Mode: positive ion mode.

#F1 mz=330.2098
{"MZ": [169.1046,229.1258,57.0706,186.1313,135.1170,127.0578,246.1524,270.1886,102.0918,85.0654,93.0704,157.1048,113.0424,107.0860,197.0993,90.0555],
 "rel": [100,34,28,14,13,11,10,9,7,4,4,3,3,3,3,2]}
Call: C17H32NO3S+; most likely C17H31NO3S as [M+H]+. No structure assigned. Likely class: Carboxylic acids and derivatives. Retention time: 10.2 min.
Fragment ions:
  57.0706 = C4H9+
  85.0654 = C5H9O+
  93.0704 = C7H9+
  102.0918 = C5H12NO+
  127.0578 = C7H11S+
  135.1170 = C10H15+
  169.1046 = C10H17S+
  186.1313 = C10H20NS+
  229.1258 = C12H21O2S+
  246.1524 = C12H24NO2S+ (C5H8O lost)
  270.1886 = C15H28NOS+ (C2H4O2 lost)

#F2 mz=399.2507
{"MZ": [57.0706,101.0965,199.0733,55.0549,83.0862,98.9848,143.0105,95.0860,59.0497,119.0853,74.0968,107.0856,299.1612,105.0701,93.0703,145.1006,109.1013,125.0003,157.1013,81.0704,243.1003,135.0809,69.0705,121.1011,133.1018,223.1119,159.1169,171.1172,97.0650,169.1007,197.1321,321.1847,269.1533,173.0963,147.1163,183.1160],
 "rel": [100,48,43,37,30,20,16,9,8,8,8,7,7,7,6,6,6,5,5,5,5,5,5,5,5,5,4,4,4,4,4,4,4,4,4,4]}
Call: Tri(butoxyethyl)phosphate, CCCCOCCOP(=O)(OCCOCCCC)OCCOCCCC; C18H39O7P, [M+H]+. No standard was run. Likely class: Organic phosphoric acids and derivatives. Retention time: 10.1 min.
Fragment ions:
  55.0549 = C4H7+
  57.0706 = C4H9+ (*CCCC)
  59.0497 = C3H7O+
  69.0705 = C5H9+
  81.0704 = C6H9+
  83.0862 = C6H11+
  93.0703 = C7H9+
  95.0860 = C7H11+
  97.0650 = C6H9O+
  98.9848 = H4O4P+
  101.0965 = C6H13O+ (*CCOCCCC)
  105.0701 = C8H9+
  107.0856 = C8H11+
  109.1013 = C8H13+
  119.0853 = C9H11+
  121.1011 = C9H13+
  125.0003 = C2H6O4P+
  133.1018 = C10H13+
  135.0809 = C9H11O+
  143.0105 = C2H8O5P+
  145.1006 = C11H13+
  157.1013 = C12H13+
  159.1169 = C12H15+
  169.1007 = C13H13+
  171.1172 = C13H15+
  197.1321 = C15H17+
  199.0733 = C6H16O5P+
  243.1003 = C8H20O6P+
Ranked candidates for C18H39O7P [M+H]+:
  Tri(butoxyethyl)phosphate, CCCCOCCOP(=O)(OCCOCCCC)OCCOCCCC: 92%
  none of these: 8%

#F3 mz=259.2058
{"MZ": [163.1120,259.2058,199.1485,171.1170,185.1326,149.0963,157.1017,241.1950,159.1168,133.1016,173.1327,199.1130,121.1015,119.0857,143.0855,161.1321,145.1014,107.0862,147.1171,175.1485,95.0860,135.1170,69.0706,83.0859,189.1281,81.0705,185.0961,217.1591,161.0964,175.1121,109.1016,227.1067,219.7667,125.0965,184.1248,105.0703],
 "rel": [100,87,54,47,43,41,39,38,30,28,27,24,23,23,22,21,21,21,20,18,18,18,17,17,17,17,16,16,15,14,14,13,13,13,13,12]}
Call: The ion is C18H27O+. Retention time: 10.2 min.
Fragment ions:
  69.0706 = C5H9+
  81.0705 = C6H9+
  83.0859 = C6H11+
  95.0860 = C7H11+
  105.0703 = C8H9+
  107.0862 = C8H11+
  109.1016 = C8H13+
  119.0857 = C9H11+
  121.1015 = C9H13+
  125.0965 = C8H13O+
  133.1016 = C10H13+
  135.1170 = C10H15+
  143.0855 = C11H11+
  145.1014 = C11H13+
  147.1171 = C11H15+
  149.0963 = C10H13O+
  157.1017 = C12H13+
  159.1168 = C12H15+
  161.0964 = C11H13O+ (C7H14 lost)
  161.1321 = C12H17+ (C6H10O lost)
  163.1120 = C11H15O+ (C7H12 lost)
  171.1170 = C13H15+ (C5H12O lost)
  173.1327 = C13H17+ (C5H10O lost)
  175.1121 = C12H15O+ (C6H12 lost)
  175.1485 = C13H19+ (C5H8O lost)
  184.1248 = C14H16+•
  185.1326 = C14H17+ (C4H10O lost)
  189.1281 = C13H17O+ (C5H10 lost)
  199.1485 = C15H19+ (C3H8O lost)
  217.1591 = C15H21O+ (C3H6 lost)
  241.1950 = C18H25+ (H2O lost)
  259.2058 = C18H27O+ precursor

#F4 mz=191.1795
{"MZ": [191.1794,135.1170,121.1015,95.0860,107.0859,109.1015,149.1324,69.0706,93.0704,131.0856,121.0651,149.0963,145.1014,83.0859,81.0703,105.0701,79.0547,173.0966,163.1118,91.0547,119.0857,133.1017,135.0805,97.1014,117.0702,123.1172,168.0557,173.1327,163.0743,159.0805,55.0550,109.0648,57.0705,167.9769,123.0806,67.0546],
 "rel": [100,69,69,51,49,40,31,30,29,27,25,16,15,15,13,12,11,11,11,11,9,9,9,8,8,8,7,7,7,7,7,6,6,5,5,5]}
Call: The ion is C14H23+. Retention time: 10.1 min.
Fragment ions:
  55.0550 = C4H7+
  57.0705 = C4H9+
  67.0546 = C5H7+
  69.0706 = C5H9+
  79.0547 = C6H7+
  81.0703 = C6H9+
  83.0859 = C6H11+
  91.0547 = C7H7+
  93.0704 = C7H9+ (C7H14 lost)
  95.0860 = C7H11+ (C7H12 lost)
  97.1014 = C7H13+ (C7H10 lost)
  105.0701 = C8H9+ (C6H14 lost)
  107.0859 = C8H11+ (C6H12 lost)
  109.1015 = C8H13+ (C6H10 lost)
  119.0857 = C9H11+ (C5H12 lost)
  121.1015 = C9H13+ (C5H10 lost)
  123.1172 = C9H15+ (C5H8 lost)
  133.1017 = C10H13+ (C4H10 lost)
  135.1170 = C10H15+ (C4H8 lost)
  149.1324 = C11H17+ (C3H6 lost)
  191.1794 = C14H23+ precursor

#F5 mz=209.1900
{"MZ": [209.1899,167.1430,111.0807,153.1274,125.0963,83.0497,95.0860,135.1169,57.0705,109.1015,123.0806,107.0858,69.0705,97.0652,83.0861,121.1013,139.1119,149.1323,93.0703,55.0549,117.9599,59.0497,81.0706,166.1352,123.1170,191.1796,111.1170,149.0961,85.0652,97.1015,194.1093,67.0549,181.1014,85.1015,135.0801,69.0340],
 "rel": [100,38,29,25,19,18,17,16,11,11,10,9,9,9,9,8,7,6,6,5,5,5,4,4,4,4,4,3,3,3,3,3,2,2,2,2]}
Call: The ion is C14H25O+. Retention time: 10.1 min.
Fragment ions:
  55.0549 = C4H7+
  57.0705 = C4H9+
  59.0497 = C3H7O+
  67.0549 = C5H7+
  69.0340 = C4H5O+
  69.0705 = C5H9+
  81.0706 = C6H9+
  83.0497 = C5H7O+
  83.0861 = C6H11+
  85.0652 = C5H9O+
  85.1015 = C6H13+
  93.0703 = C7H9+
  95.0860 = C7H11+
  97.0652 = C6H9O+
  97.1015 = C7H13+
  107.0858 = C8H11+
  109.1015 = C8H13+
  111.0807 = C7H11O+ (C7H14 lost)
  111.1170 = C8H15+ (C6H10O lost)
  121.1013 = C9H13+ (C5H12O lost)
  123.0806 = C8H11O+ (C6H14 lost)
  123.1170 = C9H15+ (C5H10O lost)
  125.0963 = C8H13O+ (C6H12 lost)
  135.1169 = C10H15+ (C4H10O lost)
  139.1119 = C9H15O+ (C5H10 lost)
  149.1323 = C11H17+ (C3H8O lost)
  153.1274 = C10H17O+ (C4H8 lost)
  167.1430 = C11H19O+ (C3H6 lost)
  191.1796 = C14H23+ (H2O lost)
  209.1899 = C14H25O+ precursor

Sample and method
Source given for the study: environmental samples
Instrument: Q Exactive HF
Preparation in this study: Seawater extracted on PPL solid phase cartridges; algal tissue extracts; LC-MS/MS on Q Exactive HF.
Extract: PPL solid phase extraction
Setting: kelp forest site 1
Water position: Mid_water
Material: seawater dissolved organic matter
Study: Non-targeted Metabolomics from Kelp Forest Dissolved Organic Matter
